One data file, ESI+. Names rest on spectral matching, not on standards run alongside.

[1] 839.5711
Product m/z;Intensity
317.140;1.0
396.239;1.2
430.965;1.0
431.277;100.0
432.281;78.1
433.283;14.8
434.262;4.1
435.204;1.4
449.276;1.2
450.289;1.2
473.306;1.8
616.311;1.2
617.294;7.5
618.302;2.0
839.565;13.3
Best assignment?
The ion is C48H80NaO10+. Confidence 0.99. RT 16.7 min.

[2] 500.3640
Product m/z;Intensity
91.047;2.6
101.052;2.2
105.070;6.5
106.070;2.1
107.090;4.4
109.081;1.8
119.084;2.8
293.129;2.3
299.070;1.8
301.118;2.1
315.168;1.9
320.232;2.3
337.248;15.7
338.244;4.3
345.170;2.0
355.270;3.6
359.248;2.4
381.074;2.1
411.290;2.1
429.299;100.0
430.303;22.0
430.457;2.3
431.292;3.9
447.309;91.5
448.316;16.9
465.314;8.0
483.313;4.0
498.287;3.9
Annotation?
Ion C27H50NO7+, likely [M+NH4]+ of C27H46O7; structure open. Confidence 0.96. RT 15.3 min.
Structure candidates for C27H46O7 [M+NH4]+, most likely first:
  0.13 CC(CCC(=O)OCC(O)CO)C1CCC2C3C(O)CC4CC(O)CCC4(C)C3CC(O)C12C (in silico)
  0.07 CC(CCC(=O)OC(CO)CO)C1CCC2C3C(O)CC4CC(O)CCC4(C)C3CC(O)C12C (in silico)
  0.80 other
Annotated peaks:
  447.309 = C27H43O5+ (2 H2O + NH3 lost)
  429.299 = C27H41O4+ (H9NO3 lost)
  337.248 = C24H33O+
  105.070 = C8H9+

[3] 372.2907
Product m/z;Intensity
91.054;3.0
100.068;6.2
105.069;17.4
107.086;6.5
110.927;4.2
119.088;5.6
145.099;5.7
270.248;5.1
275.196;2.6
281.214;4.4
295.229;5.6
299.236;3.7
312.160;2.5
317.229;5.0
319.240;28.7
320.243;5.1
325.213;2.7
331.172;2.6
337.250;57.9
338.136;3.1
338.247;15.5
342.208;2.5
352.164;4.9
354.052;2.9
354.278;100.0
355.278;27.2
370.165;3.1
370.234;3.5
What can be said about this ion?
The ion is C24H38NO2+. Likely class: Steroids and steroid derivatives. Confidence 0.97. RT 14.4 min.
Structure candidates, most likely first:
  0.24 CC(CCC(N)=O)C1CCC2C3C(O)CC4CC(O)CCC4(C)C3CC(O)C12C as [M+H-2H2O]+
  0.20 CC(CCC(N)=O)C1CCC2=C3CCC4CC(O)CCC4(C)C3CC(O)C21C as [M+H-H2O]+
  0.07 CC(CCC(N)=O)C1CCC2C3C(=O)CC4CC(O)CCC4(C)C3CCC12C as [M+H-H2O]+
  0.49 other
Annotated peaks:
  354.278 = C24H36NO+ (H2O lost)
  338.247 = C23H32NO+ (CH6O lost)
  337.250 = C24H33O+ (H2O + NH3 lost)
  319.240 = C24H31+ (2 H2O + NH3 lost)
  107.086 = C8H11+
  105.069 = C8H9+

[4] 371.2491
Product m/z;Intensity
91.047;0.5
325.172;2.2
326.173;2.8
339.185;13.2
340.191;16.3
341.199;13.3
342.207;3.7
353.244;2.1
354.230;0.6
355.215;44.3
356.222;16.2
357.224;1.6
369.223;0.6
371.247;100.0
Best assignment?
The ion is C26H31N2+. Confidence 0.99. RT 15.7 min.
Annotated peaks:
  371.247 = C26H31N2+ precursor
  355.215 = C25H27N2+ (CH4 lost)
  341.199 = C24H25N2+ (C2H6 lost)

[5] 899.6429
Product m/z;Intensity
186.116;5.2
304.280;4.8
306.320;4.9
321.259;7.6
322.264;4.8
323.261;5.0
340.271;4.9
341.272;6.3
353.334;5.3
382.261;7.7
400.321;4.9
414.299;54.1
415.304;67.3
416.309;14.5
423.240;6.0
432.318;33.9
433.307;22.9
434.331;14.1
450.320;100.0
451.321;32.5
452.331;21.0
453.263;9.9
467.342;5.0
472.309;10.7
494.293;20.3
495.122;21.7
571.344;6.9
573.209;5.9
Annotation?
The ion is C52H87N2O10+. Likely class: Steroids and steroid derivatives. Confidence 0.94. RT 16.8 min.
Annotated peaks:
  571.344 = C30H51O10+
  494.293 = C23H44NO10+
  472.309 = C21H46NO10+
  450.320 = C26H44NO5+
  415.304 = C23H43O6+
  414.299 = C26H40NO3+
  400.321 = C26H42NO2+

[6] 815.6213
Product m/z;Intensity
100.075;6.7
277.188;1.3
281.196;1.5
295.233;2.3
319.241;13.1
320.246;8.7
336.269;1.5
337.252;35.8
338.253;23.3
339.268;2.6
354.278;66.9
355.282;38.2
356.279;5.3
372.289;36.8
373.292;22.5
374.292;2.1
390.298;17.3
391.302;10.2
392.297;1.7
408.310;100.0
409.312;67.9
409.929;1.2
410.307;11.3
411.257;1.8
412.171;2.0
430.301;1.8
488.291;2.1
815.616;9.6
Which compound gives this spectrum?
The ion is C48H83N2O8+. Confidence 0.92. RT 14.4 min.
Structure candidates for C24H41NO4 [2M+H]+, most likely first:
  0.30 CC(CCC(N)=O)C1CCC2C3C(O)CC4CC(O)CCC4(C)C3CC(O)C12C
  0.70 other
Annotated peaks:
  815.616 = C48H83N2O8+ precursor
  408.310 = C24H42NO4+
  391.302 = C21H43O6+
  390.298 = C24H40NO3+
  373.292 = C21H41O5+
  372.289 = C24H38NO2+
  356.279 = C20H38NO4+
  355.282 = C21H39O4+
  354.278 = C24H36NO+
  338.253 = C16H36NO6+
  337.252 = C24H33O+
  319.241 = C24H31+
  100.075 = C5H10NO+

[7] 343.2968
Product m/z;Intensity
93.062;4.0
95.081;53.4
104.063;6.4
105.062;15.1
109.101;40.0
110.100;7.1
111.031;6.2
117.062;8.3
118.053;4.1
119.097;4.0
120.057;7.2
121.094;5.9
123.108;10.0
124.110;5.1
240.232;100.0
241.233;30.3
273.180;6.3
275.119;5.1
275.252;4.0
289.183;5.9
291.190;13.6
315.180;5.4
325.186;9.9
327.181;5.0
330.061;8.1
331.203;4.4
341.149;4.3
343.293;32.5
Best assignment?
The ion is C19H39N2O3+. Confidence 0.94. RT 16.0 min.
Annotated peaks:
  343.293 = C19H39N2O3+ precursor
  240.232 = C15H30NO+
  124.110 = C8H14N+
  109.101 = C8H13+

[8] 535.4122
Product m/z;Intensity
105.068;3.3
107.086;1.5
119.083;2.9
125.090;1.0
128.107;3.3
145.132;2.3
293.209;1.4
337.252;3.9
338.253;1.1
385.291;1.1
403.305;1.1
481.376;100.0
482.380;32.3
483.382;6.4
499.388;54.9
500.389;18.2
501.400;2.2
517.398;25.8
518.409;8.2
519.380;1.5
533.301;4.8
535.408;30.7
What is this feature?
Ion C31H55N2O5+, likely [M+H]+ of C31H54N2O5; structure open. Likely class: Steroids and steroid derivatives. Confidence 0.98. RT 14.8 min.
Structure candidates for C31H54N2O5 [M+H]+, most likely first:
  0.10 N-acetyl-cadaverine-CA, CC(=O)NCCCCCNC(=O)CCC(C)C1CCC2C3C(O)CC4CC(O)CCC4(C)C3CC(O)C12C (in silico)
  0.04 CC(=O)NCCCCCNC(=O)CCC(C)C1CCC2C3C(O)C(O)C4CC(O)CCC4(C)C3CCC12C (in silico)
  0.86 other
Annotated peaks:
  535.408 = C31H55N2O5+ precursor
  517.398 = C31H53N2O4+ (H2O lost)
  499.388 = C31H51N2O3+ (2 H2O lost)
  481.376 = C31H49N2O2+ (3 H2O lost)

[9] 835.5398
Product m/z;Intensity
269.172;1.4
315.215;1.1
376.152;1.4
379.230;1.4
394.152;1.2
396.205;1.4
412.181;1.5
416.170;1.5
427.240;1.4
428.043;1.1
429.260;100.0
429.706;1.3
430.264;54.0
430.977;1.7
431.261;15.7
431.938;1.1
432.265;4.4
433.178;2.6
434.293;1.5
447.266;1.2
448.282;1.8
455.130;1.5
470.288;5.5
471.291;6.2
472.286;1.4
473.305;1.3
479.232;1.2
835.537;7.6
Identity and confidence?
The ion is C48H76NaO10+. Confidence 0.97. RT 15.2 min.
Structure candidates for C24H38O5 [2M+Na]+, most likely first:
  0.30 7-Ketodeoxycholic acid, CC(CCC(=O)O)C1CCC2C3C(=O)CC4CC(O)CCC4(C)C3CC(O)C12C
  0.70 other

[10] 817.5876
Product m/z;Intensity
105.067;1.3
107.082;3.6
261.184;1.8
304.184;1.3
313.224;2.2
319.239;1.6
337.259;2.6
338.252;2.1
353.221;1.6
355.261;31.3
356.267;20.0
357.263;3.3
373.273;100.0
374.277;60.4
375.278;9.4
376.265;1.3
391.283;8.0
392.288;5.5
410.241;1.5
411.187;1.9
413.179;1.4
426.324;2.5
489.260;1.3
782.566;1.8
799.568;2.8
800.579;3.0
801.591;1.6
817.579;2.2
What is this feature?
The ion is C48H81O10+. Likely class: Steroids and steroid derivatives. Confidence 1.00. RT 16.3 min.
Structure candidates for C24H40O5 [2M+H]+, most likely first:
  0.30 cholic acid, CC(CCC(=O)O)C1CCC2C3C(O)CC4CC(O)CCC4(C)C3CC(O)C12C
  0.70 other
Annotated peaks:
  817.579 = C48H81O10+ precursor
  391.283 = C24H39O4+
  373.273 = C24H37O3+
  355.261 = C24H35O2+

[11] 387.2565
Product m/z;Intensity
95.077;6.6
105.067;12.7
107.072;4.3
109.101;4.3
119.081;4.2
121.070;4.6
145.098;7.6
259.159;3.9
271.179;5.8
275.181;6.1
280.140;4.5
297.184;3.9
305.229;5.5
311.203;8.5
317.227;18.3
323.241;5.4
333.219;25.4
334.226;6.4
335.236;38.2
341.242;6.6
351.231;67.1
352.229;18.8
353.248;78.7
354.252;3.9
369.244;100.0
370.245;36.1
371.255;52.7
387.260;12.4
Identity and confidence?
The ion is C24H35O4+. Confidence 0.99. RT 15.2 min.
Annotated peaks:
  369.244 = C24H33O3+ (H2O lost)
  351.231 = C24H31O2+ (2 H2O lost)
  333.219 = C24H29O+ (3 H2O lost)
  109.101 = C8H13+

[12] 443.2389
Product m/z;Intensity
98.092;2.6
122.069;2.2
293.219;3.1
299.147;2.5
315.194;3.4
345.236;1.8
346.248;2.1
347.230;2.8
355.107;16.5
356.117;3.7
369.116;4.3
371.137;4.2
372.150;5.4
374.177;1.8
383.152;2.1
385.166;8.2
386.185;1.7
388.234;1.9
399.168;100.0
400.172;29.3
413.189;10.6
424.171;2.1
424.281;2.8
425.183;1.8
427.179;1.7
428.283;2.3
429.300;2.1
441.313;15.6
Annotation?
The ion is C28H31N2O3+. Confidence 1.00. RT 16.3 min.
Annotated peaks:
  399.168 = C25H23N2O3+ (C3H8 lost)
  371.137 = C23H19N2O3+ (C5H12 lost)

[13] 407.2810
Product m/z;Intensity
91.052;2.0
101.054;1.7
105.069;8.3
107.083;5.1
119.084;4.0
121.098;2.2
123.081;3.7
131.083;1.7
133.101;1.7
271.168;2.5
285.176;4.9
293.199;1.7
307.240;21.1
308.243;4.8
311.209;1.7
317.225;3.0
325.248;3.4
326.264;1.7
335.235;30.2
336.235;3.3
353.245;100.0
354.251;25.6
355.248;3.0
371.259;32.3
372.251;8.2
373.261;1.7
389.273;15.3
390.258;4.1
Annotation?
The ion is C24H39O5+. Likely class: Steroids and steroid derivatives. Confidence 1.00. RT 15.1 min.
Annotated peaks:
  371.259 = C24H35O3+ (2 H2O lost)
  353.245 = C24H33O2+ (3 H2O lost)
  335.235 = C24H31O+ (H8O4 lost)
  307.240 = C23H31+
  119.084 = C9H11+
  105.069 = C8H9+

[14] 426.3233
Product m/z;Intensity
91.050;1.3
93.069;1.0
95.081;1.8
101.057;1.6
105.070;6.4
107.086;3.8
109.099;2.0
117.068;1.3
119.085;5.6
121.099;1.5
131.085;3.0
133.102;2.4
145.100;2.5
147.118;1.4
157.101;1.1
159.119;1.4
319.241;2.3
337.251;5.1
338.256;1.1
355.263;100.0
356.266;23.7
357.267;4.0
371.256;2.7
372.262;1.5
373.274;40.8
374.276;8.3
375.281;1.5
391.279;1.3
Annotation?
cholic acid, C24H40O5, [M+NH4]+, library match (level 2). SMILES CC(CCC(=O)O)C1CCC2C3C(O)CC4CC(O)CCC4(C)C3CC(O)C12C Stereochemistry is not determined. RT 16.5 min.
Annotated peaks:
  391.279 = C24H39O4+ (H2O + NH3 lost)
  373.274 = C24H37O3+ (2 H2O + NH3 lost)
  355.263 = C24H35O2+ (H9NO3 lost)
  337.251 = C24H33O+ (H11NO4 lost)
  157.101 = C12H13+
  145.100 = C11H13+
  133.102 = C10H13+
  131.085 = C10H11+
  121.099 = C9H13+
  119.085 = C9H11+
  107.086 = C8H11+
  105.070 = C8H9+
  93.069 = C7H9+

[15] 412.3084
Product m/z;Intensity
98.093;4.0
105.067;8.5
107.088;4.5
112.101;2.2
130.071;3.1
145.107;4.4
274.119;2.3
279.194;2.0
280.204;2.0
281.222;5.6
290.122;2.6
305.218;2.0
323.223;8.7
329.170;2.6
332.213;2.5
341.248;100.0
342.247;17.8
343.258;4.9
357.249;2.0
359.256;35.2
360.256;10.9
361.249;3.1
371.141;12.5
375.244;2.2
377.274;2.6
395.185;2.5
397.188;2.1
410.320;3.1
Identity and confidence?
The ion is C23H42NO5+. Likely class: Steroids and steroid derivatives. Confidence 0.97. RT 14.8 min.
Structure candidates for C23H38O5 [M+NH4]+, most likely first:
  0.20 Norcholic acid, CC(CC(=O)O)C1CCC2C3C(O)CC4CC(O)CCC4(C)C3CC(O)C12C
  0.04 CC(CCC(=O)O)C1CCC2C1C(O)CC1C2C(O)CC2CC(O)CCC21C
  0.03 CC12CCC(O)CC1CC(O)C1C2CC(O)C2(C)C(CCCC(=O)O)CCC12
  0.73 other
Annotated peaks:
  359.256 = C23H35O3+ (2 H2O + NH3 lost)
  341.248 = C23H33O2+ (H9NO3 lost)

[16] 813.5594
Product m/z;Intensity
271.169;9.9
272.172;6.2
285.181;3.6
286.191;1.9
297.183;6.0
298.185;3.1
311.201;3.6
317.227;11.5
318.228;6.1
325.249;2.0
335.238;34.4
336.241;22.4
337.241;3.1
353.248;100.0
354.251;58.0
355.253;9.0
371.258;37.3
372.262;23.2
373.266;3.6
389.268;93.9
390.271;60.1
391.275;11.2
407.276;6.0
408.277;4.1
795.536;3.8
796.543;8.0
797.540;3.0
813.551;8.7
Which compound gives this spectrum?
The ion is C48H77O10+. Likely class: Steroids and steroid derivatives. Confidence 1.00. RT 15.0 min.
Structure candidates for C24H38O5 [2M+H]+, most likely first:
  0.30 3-alpha-7-beta-12-keto, CC(CCC(=O)O)C1CCC2C3C(O)CC4CC(O)CCC4(C)C3CC(=O)C12C
  0.70 other
Annotated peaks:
  813.551 = C48H77O10+ precursor
  407.276 = C24H39O5+
  389.268 = C24H37O4+
  371.258 = C24H35O3+
  353.248 = C24H33O2+
  335.238 = C24H31O+
  317.227 = C24H29+
  297.183 = C20H25O2+
  271.169 = C18H23O2+

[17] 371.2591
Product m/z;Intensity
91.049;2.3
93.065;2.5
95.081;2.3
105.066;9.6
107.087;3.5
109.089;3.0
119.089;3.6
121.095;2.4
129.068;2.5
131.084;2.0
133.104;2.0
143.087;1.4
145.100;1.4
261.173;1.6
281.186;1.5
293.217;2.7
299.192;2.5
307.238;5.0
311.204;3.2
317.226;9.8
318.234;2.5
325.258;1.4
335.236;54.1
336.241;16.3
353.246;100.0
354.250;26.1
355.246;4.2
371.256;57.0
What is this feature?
The ion is C24H35O3+. May be an in-source fragment. Confidence 0.99. May be an in-source fragment of scan 13. RT 15.1 min.
Annotated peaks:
  371.256 = C24H35O3+ precursor
  353.246 = C24H33O2+ (H2O lost)
  335.236 = C24H31O+ (2 H2O lost)
  317.226 = C24H29+ (3 H2O lost)
  307.238 = C23H31+ (CH2O2 + H2O lost)

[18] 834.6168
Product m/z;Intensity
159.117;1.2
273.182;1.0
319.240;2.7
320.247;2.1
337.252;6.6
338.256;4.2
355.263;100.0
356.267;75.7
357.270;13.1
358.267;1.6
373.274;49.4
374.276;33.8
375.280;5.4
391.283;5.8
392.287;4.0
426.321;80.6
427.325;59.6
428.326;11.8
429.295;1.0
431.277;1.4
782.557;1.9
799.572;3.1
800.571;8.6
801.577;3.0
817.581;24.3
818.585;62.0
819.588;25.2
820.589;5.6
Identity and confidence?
The ion is C48H84NO10+. Likely class: Steroids and steroid derivatives. Confidence 0.97. RT 16.5 min.
Annotated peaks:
  817.581 = C48H81O10+ (NH3 lost)
  426.321 = C24H44NO5+
  391.283 = C24H39O4+
  373.274 = C24H37O3+
  355.263 = C24H35O2+
  337.252 = C24H33O+

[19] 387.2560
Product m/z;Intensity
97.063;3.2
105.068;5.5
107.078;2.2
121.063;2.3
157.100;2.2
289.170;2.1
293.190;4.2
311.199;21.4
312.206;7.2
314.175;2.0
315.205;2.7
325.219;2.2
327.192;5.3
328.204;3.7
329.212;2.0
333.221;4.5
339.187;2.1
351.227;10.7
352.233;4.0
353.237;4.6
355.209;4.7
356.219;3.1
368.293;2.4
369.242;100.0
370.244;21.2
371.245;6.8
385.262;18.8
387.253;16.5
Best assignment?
Level 4: C24H34O4 | [M+H]+. RT 17.1 min.
Annotated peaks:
  387.253 = C24H35O4+ precursor
  369.242 = C24H33O3+ (H2O lost)
  351.227 = C24H31O2+ (2 H2O lost)
  333.221 = C24H29O+ (3 H2O lost)
  327.192 = C21H27O3+ (C3H8O lost)
  311.199 = C21H27O2+ (C3H8O2 lost)
  293.190 = C21H25O+ (C3H10O3 lost)
  105.068 = C8H9+

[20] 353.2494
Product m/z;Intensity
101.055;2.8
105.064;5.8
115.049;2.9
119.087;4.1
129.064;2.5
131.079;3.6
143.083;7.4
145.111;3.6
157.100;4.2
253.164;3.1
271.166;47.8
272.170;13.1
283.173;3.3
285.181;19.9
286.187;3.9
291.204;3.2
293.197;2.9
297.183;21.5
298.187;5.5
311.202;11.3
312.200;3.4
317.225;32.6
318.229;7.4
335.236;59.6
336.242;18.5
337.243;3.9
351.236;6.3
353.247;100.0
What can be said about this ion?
The ion is C24H33O2+. Confidence 0.97. RT 15.0 min.
Annotated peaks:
  353.247 = C24H33O2+ precursor
  335.236 = C24H31O+ (H2O lost)
  317.225 = C24H29+ (2 H2O lost)
  297.183 = C20H25O2+ (C4H8 lost)
  285.181 = C19H25O2+ (C5H8 lost)
  271.166 = C18H23O2+ (C6H10 lost)
  157.100 = C12H13+
  143.083 = C11H11+

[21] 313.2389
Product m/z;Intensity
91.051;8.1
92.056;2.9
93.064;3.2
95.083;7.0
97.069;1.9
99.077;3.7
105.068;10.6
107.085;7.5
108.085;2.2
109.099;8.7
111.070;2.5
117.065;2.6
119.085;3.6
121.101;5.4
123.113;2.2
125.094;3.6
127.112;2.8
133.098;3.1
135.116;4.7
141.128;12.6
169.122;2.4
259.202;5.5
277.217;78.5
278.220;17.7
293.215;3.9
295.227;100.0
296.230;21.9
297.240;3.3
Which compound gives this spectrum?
Ion C18H33O4+, likely [M+H]+ of C18H32O4; structure open. Confidence 0.78. RT 16.2 min.
Annotated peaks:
  295.227 = C18H31O3+ (H2O lost)
  277.217 = C18H29O2+ (2 H2O lost)
  259.202 = C18H27O+ (3 H2O lost)
  141.128 = C9H17O+
  135.116 = C10H15+
  121.101 = C9H13+
  107.085 = C8H11+
  105.068 = C8H9+

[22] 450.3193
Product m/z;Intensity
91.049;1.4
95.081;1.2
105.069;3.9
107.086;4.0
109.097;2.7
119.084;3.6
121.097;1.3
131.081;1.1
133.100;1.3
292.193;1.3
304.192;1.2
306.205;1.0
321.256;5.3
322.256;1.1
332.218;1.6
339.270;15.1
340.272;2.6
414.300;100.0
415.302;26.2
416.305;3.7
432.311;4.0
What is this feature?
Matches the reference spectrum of glycodeoxycholic acid. Formula C26H43NO5, ion [M+H]+, structure CC(CCC(=O)NCC(=O)O)C1CCC2C3CCC4CC(O)CCC4(C)C3CC(O)C12C. The isomer Glycohyodeoxycholic acid (CC(CCC(=O)NCC(=O)O)C1CCC2C3CC(O)C4CC(O)CCC4(C)C3CCC12C) fits about as well. RT 16.8 min.
Annotated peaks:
  432.311 = C26H42NO4+ (H2O lost)
  414.300 = C26H40NO3+ (2 H2O lost)
  321.256 = C24H33+

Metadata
Mass spectrometer: micrOTOF-Q II
Preparation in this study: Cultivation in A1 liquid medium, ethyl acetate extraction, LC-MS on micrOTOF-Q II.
Method: micrOTOF-Q II
Material: bacterial culture extract
Medium: A1 liquid medium
Run type: medium control
Extract: ethyl acetate
Project: Marine Bacteria from Sao / Brazil
